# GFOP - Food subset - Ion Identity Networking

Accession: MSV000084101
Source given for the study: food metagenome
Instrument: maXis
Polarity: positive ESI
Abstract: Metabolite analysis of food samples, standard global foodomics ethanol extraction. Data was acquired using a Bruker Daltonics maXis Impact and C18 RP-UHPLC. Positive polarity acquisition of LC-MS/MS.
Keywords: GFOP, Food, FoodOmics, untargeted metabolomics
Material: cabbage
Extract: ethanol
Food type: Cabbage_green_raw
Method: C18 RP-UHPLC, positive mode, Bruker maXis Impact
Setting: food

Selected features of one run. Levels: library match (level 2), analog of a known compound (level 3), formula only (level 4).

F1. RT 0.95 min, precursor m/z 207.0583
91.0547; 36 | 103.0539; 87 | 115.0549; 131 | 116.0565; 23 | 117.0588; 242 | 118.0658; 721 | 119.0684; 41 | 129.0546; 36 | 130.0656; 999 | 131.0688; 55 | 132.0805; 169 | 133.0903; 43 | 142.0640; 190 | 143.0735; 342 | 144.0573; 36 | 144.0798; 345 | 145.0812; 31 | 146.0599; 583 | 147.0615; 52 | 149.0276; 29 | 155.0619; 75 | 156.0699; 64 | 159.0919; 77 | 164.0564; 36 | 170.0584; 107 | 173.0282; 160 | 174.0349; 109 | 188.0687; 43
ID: C10H11N2OS+; most likely C10H10N2OS as [M+H]+. No structure assigned. (p = 0.93).
Fragment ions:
- 103.0539 = C8H7+
- 115.0549 = C9H7+ (CH4N2OS lost)
- 118.0658 = C8H8N+ (C2H3NOS lost)
- 130.0656 = C9H8N+ (CH3NOS lost)
- 132.0805 = C9H10N+ (CHNOS lost)
- 143.0735 = C10H9N+•
- 146.0599 = C9H8NO+ (CH3NS lost)
- 159.0919 = C10H11N2+ (OS lost)

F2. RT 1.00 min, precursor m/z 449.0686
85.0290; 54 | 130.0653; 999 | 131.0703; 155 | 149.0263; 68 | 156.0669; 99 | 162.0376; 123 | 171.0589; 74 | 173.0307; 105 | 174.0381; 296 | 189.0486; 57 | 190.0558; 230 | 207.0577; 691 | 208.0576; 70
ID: C16H20N2O9S2, seen as [M+H]+. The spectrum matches Indolylmethyl glucosinolate, N(OS(=O)(=O)O)=C(Cc1c[nH]c2ccccc12)SC1OC(CO)C(O)C(O)C1O (MSI level 2).
Fragment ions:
- 85.0290 = C4H5O2+
- 130.0653 = C9H8N+ indolylmethyl (quinolinium)
- 149.0263 = C5H9O3S+
- 162.0376 = C9H8NS+
- 174.0381 = C10H8NS+
- 189.0486 = C10H9N2S+
- 190.0558 = C10H10N2S+•

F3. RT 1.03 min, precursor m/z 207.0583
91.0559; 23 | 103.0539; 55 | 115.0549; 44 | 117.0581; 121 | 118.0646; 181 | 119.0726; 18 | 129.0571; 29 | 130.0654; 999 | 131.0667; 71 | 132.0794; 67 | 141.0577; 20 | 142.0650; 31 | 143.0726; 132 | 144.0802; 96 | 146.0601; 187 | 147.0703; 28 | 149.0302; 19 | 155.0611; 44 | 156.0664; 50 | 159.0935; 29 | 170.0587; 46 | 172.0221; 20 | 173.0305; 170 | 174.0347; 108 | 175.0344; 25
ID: C10H11N2OS+; most likely C10H10N2OS as [M+H]+. No structure assigned. (p = 0.93).
Fragment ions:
- 103.0539 = C8H7+
- 115.0549 = C9H7+ (CH4N2OS lost)
- 117.0581 = C8H7N+•
- 118.0646 = C8H8N+ (C2H3NOS lost)
- 130.0654 = C9H8N+ (CH3NOS lost)
- 143.0726 = C10H9N+•
- 144.0802 = C10H10N+ (HNOS lost)
- 146.0601 = C9H8NO+ (CH3NS lost)
- 155.0611 = C10H7N2+ (H4OS lost)

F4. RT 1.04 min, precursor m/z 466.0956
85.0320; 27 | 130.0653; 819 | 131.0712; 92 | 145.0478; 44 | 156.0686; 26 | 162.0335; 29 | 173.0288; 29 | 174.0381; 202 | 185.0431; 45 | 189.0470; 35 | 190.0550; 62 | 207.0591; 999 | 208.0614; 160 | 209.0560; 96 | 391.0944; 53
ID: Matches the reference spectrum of Indolylmethyl glucosinolate. Formula C16H20N2O9S2, ion [M+NH4]+, structure O=S(=O)(O)ON=C(Cc1c[nH]c2ccccc12)SC1OC(CO)C(O)C(O)C1O.
Fragment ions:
- 130.0653 = C9H8N+ indolylmethyl (quinolinium)
- 173.0288 = C3H9O8+
- 174.0381 = C10H8NS+
- 207.0591 = C10H11N2OS+

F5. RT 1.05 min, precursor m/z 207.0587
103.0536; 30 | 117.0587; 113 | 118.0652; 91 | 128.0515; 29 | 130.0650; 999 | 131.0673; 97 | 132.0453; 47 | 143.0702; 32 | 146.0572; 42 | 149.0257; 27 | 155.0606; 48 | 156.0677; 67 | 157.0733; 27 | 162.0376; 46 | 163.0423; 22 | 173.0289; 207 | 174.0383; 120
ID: C10H11N2OS+; most likely C10H10N2OS as [M+H]+. No structure assigned. Class: Indoles and derivatives. (p = 0.96).
Fragment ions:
- 118.0652 = C8H8N+ (C2H3NOS lost)
- 130.0650 = C9H8N+ (CH3NOS lost)
- 132.0453 = C8H6NO+ (C2H5NS lost)
- 155.0606 = C10H7N2+ (H4OS lost)
- 162.0376 = C9H8NS+ (CH3NO lost)
- 173.0289 = C10H7NS+•
Chance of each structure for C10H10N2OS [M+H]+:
- N-hydroxy-2-(1H-indol-3-yl)ethanethioamide, ON=C(S)Cc1c[nH]c2ccccc12: 41%
- none of these: 59%

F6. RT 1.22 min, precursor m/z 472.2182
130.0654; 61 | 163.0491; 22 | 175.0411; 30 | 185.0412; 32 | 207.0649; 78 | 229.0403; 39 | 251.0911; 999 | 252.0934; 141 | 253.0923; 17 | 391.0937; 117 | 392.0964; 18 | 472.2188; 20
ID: Composition C22H34NO10+; not identified further. (p = 0.99).
Fragment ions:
- 207.0649 = C11H11O4+
- 251.0911 = C13H15O5+
- 472.2188 = precursor
Chance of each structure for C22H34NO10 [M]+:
- COc1cc(C=CC(=O)OCC[N+](C)(C)C)cc(OC)c1OC1OC(CO)C(O)C(O)C1O: 17%
- none of these: 83%

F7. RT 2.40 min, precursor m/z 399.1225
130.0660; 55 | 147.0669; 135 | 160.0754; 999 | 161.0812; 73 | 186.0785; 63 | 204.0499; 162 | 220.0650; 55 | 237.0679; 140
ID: C17H23N2O7S+; most likely C17H22N2O7S as [M+H]+. No structure assigned. (p = 0.98).
Fragment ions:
- 130.0660 = C9H8N+
- 160.0754 = C10H10NO+
- 204.0499 = C7H10NO6+
Chance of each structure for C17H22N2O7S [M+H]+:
- COc1cccc2[nH]cc(CC(=NO)SC3OC(CO)C(O)C(O)C3O)c12: 49%
- none of these: 51%

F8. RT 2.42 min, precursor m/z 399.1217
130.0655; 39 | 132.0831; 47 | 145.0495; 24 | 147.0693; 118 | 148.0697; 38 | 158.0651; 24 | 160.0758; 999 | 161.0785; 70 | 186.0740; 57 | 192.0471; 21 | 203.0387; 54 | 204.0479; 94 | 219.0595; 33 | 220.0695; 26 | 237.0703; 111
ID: C17H23N2O7S+; most likely C17H22N2O7S as [M+H]+. No structure assigned. (p = 0.97).
Fragment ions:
- 160.0758 = C10H10NO+
- 204.0479 = C11H10NOS+
- 237.0703 = C11H13N2O2S+
Chance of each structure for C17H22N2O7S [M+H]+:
- COc1cccc2[nH]cc(CC(=NO)SC3OC(CO)C(O)C(O)C3O)c12: 49%
- none of these: 51%

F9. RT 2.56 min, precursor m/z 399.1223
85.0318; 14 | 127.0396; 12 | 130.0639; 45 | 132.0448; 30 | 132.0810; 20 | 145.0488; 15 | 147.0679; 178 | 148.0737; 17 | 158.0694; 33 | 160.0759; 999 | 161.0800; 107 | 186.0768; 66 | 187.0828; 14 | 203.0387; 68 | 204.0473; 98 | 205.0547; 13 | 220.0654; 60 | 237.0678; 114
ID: C17H23N2O7S+; most likely C17H22N2O7S as [M+H]+. No structure assigned. (p = 0.97).
Fragment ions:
- 147.0679 = C9H9NO+•
- 160.0759 = C10H10NO+
- 186.0768 = C8H12NO4+
- 204.0473 = C11H10NOS+
Chance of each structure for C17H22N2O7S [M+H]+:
- COc1cccc2[nH]cc(CC(=NO)SC3OC(CO)C(O)C(O)C3O)c12: 49%
- none of these: 51%

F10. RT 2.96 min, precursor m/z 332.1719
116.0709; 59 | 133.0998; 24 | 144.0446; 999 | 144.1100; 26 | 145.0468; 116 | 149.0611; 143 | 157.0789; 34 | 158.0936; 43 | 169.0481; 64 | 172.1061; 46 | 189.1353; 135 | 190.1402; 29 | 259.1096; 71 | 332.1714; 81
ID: C16H22N5O3+; most likely C16H21N5O3 as [M+H]+. No structure assigned. (p = 0.96).
Fragment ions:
- 116.0709 = C5H10NO2+
- 144.0446 = C9H6NO+
- 189.1353 = C7H17N4O2+
- 332.1714 = precursor
Chance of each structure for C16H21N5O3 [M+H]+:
- CN(CCCC(NC(=O)c1c[nH]c2ccccc12)C(=O)O)C(=N)N (in silico): 7%
- CN=C(N)NCCCC(NC(=O)c1c[nH]c2ccccc12)C(=O)O (in silico): 3%
- none of these: 90%

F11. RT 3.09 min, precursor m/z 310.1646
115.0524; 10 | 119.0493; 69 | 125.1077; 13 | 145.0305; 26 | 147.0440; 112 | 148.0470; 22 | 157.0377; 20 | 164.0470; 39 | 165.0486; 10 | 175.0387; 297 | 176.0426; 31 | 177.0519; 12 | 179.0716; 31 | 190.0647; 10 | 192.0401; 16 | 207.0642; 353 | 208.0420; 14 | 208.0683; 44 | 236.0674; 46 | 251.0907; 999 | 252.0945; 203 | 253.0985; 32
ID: Ion formula probably C16H24NO5+. Another ion of the same compound would help confirm this. (p = 0.53).
Fragment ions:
- 119.0493 = C8H7O+
- 147.0440 = C9H7O2+
- 251.0907 = C13H15O5+ (C3H9N lost)

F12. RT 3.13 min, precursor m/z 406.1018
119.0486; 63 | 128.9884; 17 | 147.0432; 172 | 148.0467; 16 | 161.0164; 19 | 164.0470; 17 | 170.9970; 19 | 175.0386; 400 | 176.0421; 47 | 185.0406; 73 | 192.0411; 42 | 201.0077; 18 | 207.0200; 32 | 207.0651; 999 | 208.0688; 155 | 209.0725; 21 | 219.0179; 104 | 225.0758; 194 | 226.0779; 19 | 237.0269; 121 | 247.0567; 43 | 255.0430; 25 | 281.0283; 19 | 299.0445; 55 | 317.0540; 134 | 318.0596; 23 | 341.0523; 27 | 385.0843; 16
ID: Unknown.

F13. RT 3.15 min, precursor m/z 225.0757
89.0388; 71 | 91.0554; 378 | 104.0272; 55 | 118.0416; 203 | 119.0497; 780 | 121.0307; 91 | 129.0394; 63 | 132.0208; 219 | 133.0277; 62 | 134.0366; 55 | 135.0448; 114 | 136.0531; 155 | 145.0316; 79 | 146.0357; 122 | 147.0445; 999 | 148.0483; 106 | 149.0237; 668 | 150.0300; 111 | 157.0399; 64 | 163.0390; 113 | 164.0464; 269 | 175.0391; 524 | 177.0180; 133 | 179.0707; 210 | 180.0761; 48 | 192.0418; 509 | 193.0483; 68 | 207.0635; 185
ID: [M+H]+ of C11H12O5. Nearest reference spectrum Sinapic acid, c1c(C=CC(=O)O)cc(OC)c(O)c1OC; the fit is partial, so an isomer is as likely. May be an in-source fragment of F12.
Fragment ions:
- 89.0388 = C7H5+
- 118.0416 = C8H6O+•
- 119.0497 = C8H7O+
- 135.0448 = C8H7O2+ (C3H6O3 lost)
- 146.0357 = C9H6O2+•
- 147.0445 = C9H7O2+ (C2H6O3 lost)
- 149.0237 = C8H5O3+ (C3H8O2 lost)
- 163.0390 = C9H7O3+ (C2H6O2 lost)
- 164.0464 = C9H8O3+•
- 175.0391 = C10H7O3+ (CH6O2 lost)
- 177.0180 = C9H5O4+ (C2H8O lost)
- 179.0707 = C10H11O3+ (CH2O2 lost)
- 192.0418 = C10H8O4+•

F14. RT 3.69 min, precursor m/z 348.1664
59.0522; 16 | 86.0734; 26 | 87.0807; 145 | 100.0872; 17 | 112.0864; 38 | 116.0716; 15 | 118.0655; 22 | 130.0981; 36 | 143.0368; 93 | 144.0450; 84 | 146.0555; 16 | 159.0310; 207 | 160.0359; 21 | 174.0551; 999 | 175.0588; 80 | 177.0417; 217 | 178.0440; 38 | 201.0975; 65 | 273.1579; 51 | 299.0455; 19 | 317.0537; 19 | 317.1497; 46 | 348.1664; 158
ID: C16H22N5O4+; most likely C16H21N5O4 as [M+H]+. No structure assigned. (p = 0.99).
Fragment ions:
- 87.0807 = C5H11O+
- 144.0450 = C9H6NO+
- 174.0551 = C10H8NO2+
- 177.0417 = C7H5N4O2+
- 201.0975 = C7H13N4O3+
- 348.1664 = precursor

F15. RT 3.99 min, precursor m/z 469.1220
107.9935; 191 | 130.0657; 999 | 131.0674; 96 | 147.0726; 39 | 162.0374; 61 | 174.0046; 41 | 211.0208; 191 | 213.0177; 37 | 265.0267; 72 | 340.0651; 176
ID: Not annotated.

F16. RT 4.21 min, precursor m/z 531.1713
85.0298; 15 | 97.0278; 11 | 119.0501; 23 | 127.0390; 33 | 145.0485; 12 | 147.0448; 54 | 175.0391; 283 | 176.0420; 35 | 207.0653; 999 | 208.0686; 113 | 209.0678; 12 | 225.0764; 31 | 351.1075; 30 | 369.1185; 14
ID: Composition C23H31O14+; not identified further. (p = 1.00).
Fragment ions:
- 147.0448 = C9H7O2+
- 175.0391 = C10H7O3+
- 207.0653 = C11H11O4+

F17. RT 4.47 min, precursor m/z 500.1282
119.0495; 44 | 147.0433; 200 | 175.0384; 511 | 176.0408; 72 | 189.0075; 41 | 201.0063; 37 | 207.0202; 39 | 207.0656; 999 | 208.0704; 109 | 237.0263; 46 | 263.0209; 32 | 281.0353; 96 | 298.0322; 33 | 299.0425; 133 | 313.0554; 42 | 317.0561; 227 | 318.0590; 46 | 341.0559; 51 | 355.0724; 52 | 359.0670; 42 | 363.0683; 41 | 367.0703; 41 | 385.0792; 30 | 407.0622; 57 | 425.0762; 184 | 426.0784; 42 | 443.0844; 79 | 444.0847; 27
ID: Formula only (level 4): C25H18FN7O2S, [M+H]+.
Fragment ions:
- 299.0425 = C16H10FNO2S+•
- 341.0559 = C21H10FN2S+

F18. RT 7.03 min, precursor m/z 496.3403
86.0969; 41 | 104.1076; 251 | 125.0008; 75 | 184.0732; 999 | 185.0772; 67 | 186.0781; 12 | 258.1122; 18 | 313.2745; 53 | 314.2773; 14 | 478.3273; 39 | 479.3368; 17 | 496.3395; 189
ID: [M+H]+ of LPC 16:0, C24H50NO7P (rule-based lipid annotation).
Fragment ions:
- 86.0969 = C5H12N+
- 104.1076 = C5H14NO+
- 125.0008 = C2H6O4P+
- 184.0732 = C5H15NO4P+
- 313.2745 = C19H37O3+
- 496.3395 = precursor

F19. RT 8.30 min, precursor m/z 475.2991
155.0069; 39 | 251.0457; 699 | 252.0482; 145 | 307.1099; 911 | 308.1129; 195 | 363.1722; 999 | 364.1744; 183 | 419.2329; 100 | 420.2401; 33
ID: C28H44O4P+; most likely C28H43O4P as [M+H]+. No structure assigned. (p = 0.90).
Fragment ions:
- 307.1099 = C16H20O4P+
- 363.1722 = C20H28O4P+
Chance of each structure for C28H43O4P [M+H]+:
- bis(2,4-ditert-butylphenyl) hydrogen phosphate, CC(C)(C)c1ccc(OP(=O)(O)Oc2ccc(C(C)(C)C)cc2C(C)(C)C)c(C(C)(C)C)c1: 30%
- bis(2,6-ditert-butylphenyl) hydrogen phosphate, CC(C)(C)c1cccc(C(C)(C)C)c1OP(=O)(O)Oc1c(C(C)(C)C)cccc1C(C)(C)C: 7%
- CC(C)(C)CC(C)(C)c1ccc(OP(=O)(O)Oc2ccc(C(C)(C)CC(C)(C)C)cc2)cc1: 4%
- bis(3,5-ditert-butylphenyl) hydrogen phosphate, CC(C)(C)c1cc(OP(=O)(O)Oc2cc(C(C)(C)C)cc(C(C)(C)C)c2)cc(C(C)(C)C)c1: 3%
- none of these: 56%
